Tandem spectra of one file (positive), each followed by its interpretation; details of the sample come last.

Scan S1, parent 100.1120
#1 55.0546	47 (C4H7+ (C2H7N lost))
#2 56.0499	20 (C3H6N+ (C3H8 lost))
#3 58.0654	13 (C3H8N+ (C3H6 lost))
#4 72.0811	14 (C4H10N+ (C2H4 lost))
#5 83.0854	100 (C6H11+ (NH3 lost))
#6 100.1121	96 (precursor)
-> Ion C6H14N+, likely [M+H]+ of C6H13N; structure open. Likely class: Organonitrogen compounds. Confidence 0.87. Eluted at 17.6 min.
Possible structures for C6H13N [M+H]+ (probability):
Cyclohexylamine, NC1CCCCC1: 0.12
2,2,3,3-tetramethylaziridine, CC1(C)NC1(C)C: 0.04
other: 0.84

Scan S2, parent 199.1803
#1 72.0443	4 (C3H6NO+ (C8H17N lost))
#2 74.0964	100 (C4H12N+ (C7H11NO lost))
#3 83.0855	4 (C6H11+ (C5H12N2O lost))
#4 87.0236	2
#5 100.0757	34 (C5H10NO+ (C6H13N lost))
#6 106.9923	3
#7 117.1021	4
#8 125.0024	7
#9 132.0208	2
#10 134.0983	2
#11 158.0032	5
#12 176.0137	6
#13 199.1806	76 (precursor)
-> Ion C11H23N2O+, likely [M+H]+ of C11H22N2O; structure open. Confidence 0.95. Eluted at 18.5 min.
Possible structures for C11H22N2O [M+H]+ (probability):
3-cyclohexyl-1,1-diethylurea, CCN(CC)C(=O)NC1CCCCC1: 0.45
other: 0.55

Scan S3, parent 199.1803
#1 51.0066	2
#2 74.0964	100 (C4H12N+ (C7H11NO lost))
#3 100.0756	38 (C5H10NO+ (C6H13N lost))
#4 120.1265	3
#5 171.0876	3
#6 196.2158	3
#7 199.1805	64 (precursor)
-> Ion C11H23N2O+, likely [M+H]+ of C11H22N2O; structure open. Confidence 0.98. Eluted at 18.9 min.
Possible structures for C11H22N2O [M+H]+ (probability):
3-cyclohexyl-1,1-diethylurea, CCN(CC)C(=O)NC1CCCCC1: 0.18
3-(cyclopentylmethyl)-1,1-diethylurea, CCN(CC)C(=O)NCC1CCCC1: 0.04
other: 0.78

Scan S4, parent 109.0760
#1 57.9114	3
#2 67.0544	15 (C5H7+ (CH2N2 lost))
#3 68.0496	7 (C4H6N+ (C2H3N lost))
#4 81.0701	5
#5 82.0652	11 (C5H8N+ (HCN lost))
#6 86.0064	11
#7 104.0312	4
#8 109.0761	100 (precursor)
-> Ion formula C6H9N2+; adduct and structure open. Confidence 1.00. Eluted at 17.6 min.

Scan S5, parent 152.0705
#1 51.9319	2
#2 92.8999	3
#3 107.0491	2
#4 107.9599	7
#5 108.0445	2
#6 110.0600	64 (C6H8NO+ (C2H2O lost))
#7 124.0763	2
#8 134.0601	5 (C8H8NO+ (H2O lost))
#9 152.0706	100 (precursor)
-> Ion formula C8H10NO2+; adduct and structure open. Confidence 1.00. Eluted at 19.0 min.

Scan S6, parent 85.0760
#1 56.0498	3 (C3H6N+ (CH3N lost))
#2 57.0451	7 (C2H5N2+ (C2H4 lost))
#3 58.0654	18 (C3H8N+ (HCN lost))
#4 68.0496	26 (C4H6N+ (NH3 lost))
#5 85.0760	100 (precursor)
-> Ion formula C4H9N2+; adduct and structure open. Confidence 1.00. Eluted at 17.3 min.
Possible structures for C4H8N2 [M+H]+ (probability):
4-aminobutanenitrile, N#CCCCN: 0.22
3,4-dihydro-2H-pyrrol-5-amine, NC1=NCCC1: 0.04
other: 0.74

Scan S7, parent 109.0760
#1 53.0431	2
#2 66.8819	2
#3 67.0544	14 (C5H7+ (CH2N2 lost))
#4 68.0496	12 (C4H6N+ (C2H3N lost))
#5 69.0575	4
#6 81.0699	3
#7 82.0652	10 (C5H8N+ (HCN lost))
#8 86.0063	6
#9 92.0498	3 (C6H6N+ (NH3 lost))
#10 109.0761	100 (precursor)
-> Ion formula C6H9N2+; adduct and structure open. Likely class: Diazines. Confidence 1.00. Eluted at 17.5 min.

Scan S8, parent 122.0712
#1 54.0341	6 (C3H4N+ (C3H4N2 lost))
#2 68.0494	4 (C4H6N+ (C2H2N2 lost))
#3 80.0493	3 (C5H6N+ (CH2N2 lost))
#4 81.0446	15 (C4H5N2+ (C2H3N lost))
#5 82.0526	4
#6 95.0602	13 (C5H7N2+ (HCN lost))
#7 105.0448	4 (C6H5N2+ (NH3 lost))
#8 122.0713	100 (precursor)
-> Ion formula C6H8N3+; adduct and structure open. Confidence 1.00. Eluted at 17.7 min.

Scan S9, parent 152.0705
#1 107.9598	4
#2 108.8947	1
#3 110.0601	63 (C6H8NO+ (C2H2O lost))
#4 124.0751	1
#5 134.0597	4 (C8H8NO+ (H2O lost))
#6 146.9746	2
#7 152.0706	100 (precursor)
-> Ion formula C8H10NO2+; adduct and structure open. Confidence 1.00. Eluted at 18.9 min.

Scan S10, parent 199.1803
#1 74.0964	100 (C4H12N+ (C7H11NO lost))
#2 100.0757	26 (C5H10NO+ (C6H13N lost))
#3 107.0218	2
#4 164.9224	3
#5 171.0876	5
#6 181.0711	3
#7 199.1805	67 (precursor)
-> Ion C11H23N2O+, likely [M+H]+ of C11H22N2O; structure open. Likely class: Organic carbonic acids and derivatives. Confidence 0.98. Eluted at 19.0 min.
Possible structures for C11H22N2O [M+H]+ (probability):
3-cyclohexyl-1,1-diethylurea, CCN(CC)C(=O)NC1CCCCC1: 0.18
3-(cyclopentylmethyl)-1,1-diethylurea, CCN(CC)C(=O)NCC1CCCC1: 0.04
other: 0.78

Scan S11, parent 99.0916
#1 56.0499	77 (C3H6N+ (C2H5N lost))
#2 57.0452	20 (C2H5N2+ (C3H6 lost))
#3 57.9350	56
#4 58.0290	38
#5 58.0654	39 (C3H8N+ (C2H3N lost))
#6 65.0387	9
#7 70.0650	8 (C4H8N+ (CH3N lost))
#8 81.0585	8
#9 82.0651	100 (C5H8N+ (NH3 lost))
#10 88.0043	26
#11 97.0097	21
#12 99.0917	89 (precursor)
-> Ion formula C5H11N2+; adduct and structure open. Confidence 1.00. Eluted at 17.3 min.

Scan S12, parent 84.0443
#1 56.0498	20 (C3H6N+ (CO lost))
#2 66.0243	2
#3 76.9968	3
#4 84.0444	100 (precursor)
-> Ion C4H6NO+, likely [M+H]+ of C4H5NO; structure open. Confidence 0.91. Eluted at 19.0 min.
Possible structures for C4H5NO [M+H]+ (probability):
3-methylideneazetidin-2-one, C=C1CNC1=O: 0.08
allyl isocyanate, C=CCN=C=O: 0.04
3-ethenylaziridin-2-one, C=CC1NC1=O: 0.03
other: 0.85

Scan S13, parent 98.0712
#1 56.0499	7 (C3H6N+ (CH2N2 lost))
#2 57.0450	14 (C2H5N2+ (C2H3N lost))
#3 64.0033	4
#4 70.0653	8
#5 71.0603	6 (C3H7N2+ (HCN lost))
#6 79.0250	5
#7 81.0449	8 (C4H5N2+ (NH3 lost))
#8 87.0038	5
#9 98.0713	100 (precursor)
-> Ion formula C4H8N3+; adduct and structure open. Confidence 1.00. Eluted at 17.3 min.

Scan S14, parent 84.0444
#1 56.0498	19 (C3H6N+ (CO lost))
#2 60.0454	2
#3 72.0278	5
#4 81.0328	3
#5 84.0443	100 (precursor)
-> Ion C4H6NO+, likely [M+H]+ of C4H5NO; structure open. Confidence 0.91. Eluted at 18.8 min.
Possible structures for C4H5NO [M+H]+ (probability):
3-methyl-1,2-oxazole, Cc1ccon1: 0.07
allyl isocyanate, C=CCN=C=O: 0.04
other: 0.89

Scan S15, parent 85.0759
#1 57.0449	4 (C2H5N2+ (C2H4 lost))
#2 58.0654	16 (C3H8N+ (HCN lost))
#3 68.0495	28 (C4H6N+ (NH3 lost))
#4 85.0760	100 (precursor)
-> Ion formula C4H9N2+; adduct and structure open. Confidence 1.00. Eluted at 17.5 min.
Possible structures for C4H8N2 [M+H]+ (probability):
4-aminobutanenitrile, N#CCCCN: 0.23
3,4-dihydro-2H-pyrrol-5-amine, NC1=NCCC1: 0.04
other: 0.73

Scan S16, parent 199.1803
#1 74.0964	100 (C4H12N+ (C7H11NO lost))
#2 83.0854	4
#3 100.0756	35 (C5H10NO+ (C6H13N lost))
#4 125.0022	4
#5 156.9977	4
#6 171.0874	3
#7 199.1804	81 (precursor)
-> Ion C11H23N2O+, likely [M+H]+ of C11H22N2O; structure open. Likely class: Organic carbonic acids and derivatives. Confidence 0.98. Eluted at 18.8 min.
Possible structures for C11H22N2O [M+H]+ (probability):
3-cyclohexyl-1,1-diethylurea, CCN(CC)C(=O)NC1CCCCC1: 0.18
3-(cyclopentylmethyl)-1,1-diethylurea, CCN(CC)C(=O)NCC1CCCC1: 0.04
other: 0.78

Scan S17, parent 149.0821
#1 67.0293	14 (C3H3N2+ (C4H6N2 lost))
#2 81.0447	7 (C4H5N2+ (C3H4N2 lost))
#3 81.0696	4
#4 93.0698	11
#5 97.9756	5
#6 101.0445	4
#7 107.0603	5 (C6H7N2+ (CH2N2 lost))
#8 107.0857	9
#9 108.0557	11 (C5H6N3+ (C2H3N lost))
#10 108.0681	11 (C6H8N2+•)
#11 122.0712	23 (C6H8N3+ (HCN lost))
#12 140.0814	10
#13 149.0823	100 (precursor)
-> Ion formula C7H9N4+; adduct and structure open. Confidence 1.00. Eluted at 17.5 min.

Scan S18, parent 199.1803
#1 72.0447	2
#2 74.0964	100 (C4H12N+ (C7H11NO lost))
#3 83.0855	3
#4 100.0757	36 (C5H10NO+ (C6H13N lost))
#5 106.9918	3
#6 125.0027	8
#7 158.0030	8
#8 171.0878	7
#9 199.1804	73 (precursor)
-> Ion C11H23N2O+, likely [M+H]+ of C11H22N2O; structure open. Likely class: Organic carbonic acids and derivatives. Confidence 0.97. Eluted at 18.4 min.
Possible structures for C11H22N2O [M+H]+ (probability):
3-cyclohexyl-1,1-diethylurea, CCN(CC)C(=O)NC1CCCCC1: 0.18
3-(cyclopentylmethyl)-1,1-diethylurea, CCN(CC)C(=O)NCC1CCCC1: 0.04
other: 0.78

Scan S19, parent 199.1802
#1 72.0443	3
#2 74.0964	100 (C4H12N+ (C7H11NO lost))
#3 89.9732	3
#4 100.0757	33 (C5H10NO+ (C6H13N lost))
#5 158.0026	3
#6 171.0882	4
#7 199.1805	71 (precursor)
-> Ion C11H23N2O+, likely [M+H]+ of C11H22N2O; structure open. Likely class: Organic carbonic acids and derivatives. Confidence 0.98. Eluted at 18.6 min.
Possible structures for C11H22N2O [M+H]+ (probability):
3-cyclohexyl-1,1-diethylurea, CCN(CC)C(=O)NC1CCCCC1: 0.18
3-(cyclopentylmethyl)-1,1-diethylurea, CCN(CC)C(=O)NCC1CCCC1: 0.04
other: 0.78

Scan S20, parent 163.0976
#1 54.0341	25 (C3H4N+ (C5H7N3 lost))
#2 60.0856	5
#3 81.0446	33 (C4H5N2+ (C4H6N2 lost))
#4 107.0852	9
#5 112.9667	7
#6 122.0711	40 (C6H8N3+ (C2H3N lost))
#7 136.0869	12 (C7H10N3+ (HCN lost))
#8 140.0818	10
#9 163.0978	100 (precursor)
-> Ion formula C8H11N4+; adduct and structure open. Confidence 1.00. Eluted at 17.4 min.

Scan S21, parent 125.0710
#1 55.0545	2 (C4H7+ (C2H2N2O lost))
#2 55.9347	17
#3 79.0544	3
#4 83.8920	2
#5 84.0440	2 (C4H6NO+ (C2H3N lost))
#6 84.9591	2
#7 96.0681	20
#8 97.0075	5
#9 97.0285	6
#10 97.0760	38 (C5H9N2+ (CO lost))
#11 102.0218	8
#12 119.9508	2
#13 120.0324	6
#14 125.0709	100 (precursor)
-> Ion formula C6H9N2O+; adduct and structure open. Confidence 0.94. Eluted at 19.0 min.
Possible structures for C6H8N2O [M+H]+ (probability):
2-(3-methylimidazol-4-yl)acetaldehyde, Cn1cncc1CC=O: 0.06
Cn1cnc(CC=O)c1: 0.05
other: 0.89

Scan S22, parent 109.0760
#1 56.0498	2 (C3H6N+ (C3H3N lost))
#2 65.0385	2 (C5H5+ (CH4N2 lost))
#3 67.0543	16 (C5H7+ (CH2N2 lost))
#4 68.0496	11 (C4H6N+ (C2H3N lost))
#5 69.0579	2
#6 81.0697	3
#7 82.0651	8 (C5H8N+ (HCN lost))
#8 85.0615	2
#9 86.0063	7
#10 109.0761	100 (precursor)
-> Ion formula C6H9N2+; adduct and structure open. Likely class: Diazines. Confidence 1.00. Eluted at 17.2 min.

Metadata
Sample origin: Homo sapiens
Treatment: smokers
Method: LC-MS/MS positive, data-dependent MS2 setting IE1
Material: urine
Title: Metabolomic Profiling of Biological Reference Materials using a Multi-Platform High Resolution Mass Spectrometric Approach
